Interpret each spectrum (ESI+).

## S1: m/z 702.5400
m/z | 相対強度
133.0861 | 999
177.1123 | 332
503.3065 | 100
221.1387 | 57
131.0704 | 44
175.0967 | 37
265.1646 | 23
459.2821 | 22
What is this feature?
C35H76NO12+; most likely C35H72O12 as [M+NH4]+. No structure assigned. RT = 438 s.
Candidates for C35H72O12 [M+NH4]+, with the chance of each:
  CCCCCCCCCCCCCOCCOCCOCCOCCOCCOCCOCCOCCOCCOCCOCCO: 0.26
  CC(C)CCCCCCCCCCOCCOCCOCCOCCOCCOCCOCCOCCOCCOCCOCCO: 0.11
  other: 0.63
Annotated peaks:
  131.0704: C6H11O3+
  133.0861: C6H13O3+
  177.1123: C8H17O4+
  221.1387: C10H21O5+
  503.3065: C22H47O12+

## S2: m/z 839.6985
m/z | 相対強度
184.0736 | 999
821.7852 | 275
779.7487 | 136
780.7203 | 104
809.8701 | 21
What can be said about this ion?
SM 44:3;O2, C49H95N2O6P, [M+H]+; sphingomyelin by its class-specific fragments. RT = 1403 s.
Annotated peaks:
  184.0736: C5H15NO4P+

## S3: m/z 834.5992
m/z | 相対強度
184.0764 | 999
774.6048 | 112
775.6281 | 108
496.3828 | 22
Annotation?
C48H85NO8P+; most likely C48H84NO8P as [M+H]+. No structure assigned. Likely class: Glycerophospholipids. RT = 1176 s.
Annotated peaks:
  184.0764: C12H10NO+

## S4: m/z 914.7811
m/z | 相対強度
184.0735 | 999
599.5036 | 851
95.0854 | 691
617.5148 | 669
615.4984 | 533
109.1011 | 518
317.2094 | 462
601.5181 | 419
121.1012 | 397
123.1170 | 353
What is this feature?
Formula only (level 4): C57H100O7, [M+NH4]+. RT = 1537 s.
Annotated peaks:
  95.0854: C7H11+
  109.1011: C8H13+
  121.1012: C9H13+
  123.1170: C9H15+
  184.0735: C9H12O4+•
  599.5036: C39H67O4+
  601.5181: C39H69O4+
  615.4984: C39H67O5+
  617.5148: C39H69O5+

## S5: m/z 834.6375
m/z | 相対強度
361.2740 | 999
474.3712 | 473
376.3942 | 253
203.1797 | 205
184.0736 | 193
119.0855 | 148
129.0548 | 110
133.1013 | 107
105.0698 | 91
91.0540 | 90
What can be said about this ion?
The ion is C49H89NO7P+. Likely class: Glycerophospholipids. RT = 1442 s.
Annotated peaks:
  91.0540: C7H7+
  105.0698: C8H9+
  119.0855: C9H11+
  129.0548: C6H9O3+
  133.1013: C10H13+
  184.0736: C5H15NO4P+
  203.1797: C15H23+
  361.2740: C23H37O3+
  376.3942: C26H50N+
  474.3712: C26H53NO4P+

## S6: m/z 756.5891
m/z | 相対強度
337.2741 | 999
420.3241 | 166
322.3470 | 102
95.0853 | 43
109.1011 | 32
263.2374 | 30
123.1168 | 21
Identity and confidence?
The ion is C43H83NO7P+. Likely class: Glycerophospholipids. RT = 1400 s.
Annotated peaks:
  95.0853: C7H11+
  322.3470: C22H44N+
  337.2741: C21H37O3+
  420.3241: C22H47NO4P+

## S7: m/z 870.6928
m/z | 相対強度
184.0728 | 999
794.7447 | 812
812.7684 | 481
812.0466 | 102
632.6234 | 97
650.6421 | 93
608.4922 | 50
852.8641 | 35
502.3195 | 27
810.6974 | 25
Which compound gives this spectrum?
phosphatidylcholine; PC 42:2; C50H96NO8P; [M+H]+. RT = 1466 s.
Annotated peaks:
  184.0728: C5H15NO4P+

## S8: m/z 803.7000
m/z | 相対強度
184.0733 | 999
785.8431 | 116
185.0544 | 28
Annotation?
C46H96N2O6P+; most likely C46H95N2O6P as [M+H]+. No structure assigned. RT = 1448 s.
Annotated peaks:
  184.0733: C5H15NO4P+

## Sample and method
Sample origin: Homo sapiens
MS platform: LTQ Velos ETD
Study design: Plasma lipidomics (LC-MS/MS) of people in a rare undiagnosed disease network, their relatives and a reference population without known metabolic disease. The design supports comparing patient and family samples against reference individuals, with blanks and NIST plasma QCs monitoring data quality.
Material: blood plasma
Method: LC-MS/MS lipidomics positive mode
Clinical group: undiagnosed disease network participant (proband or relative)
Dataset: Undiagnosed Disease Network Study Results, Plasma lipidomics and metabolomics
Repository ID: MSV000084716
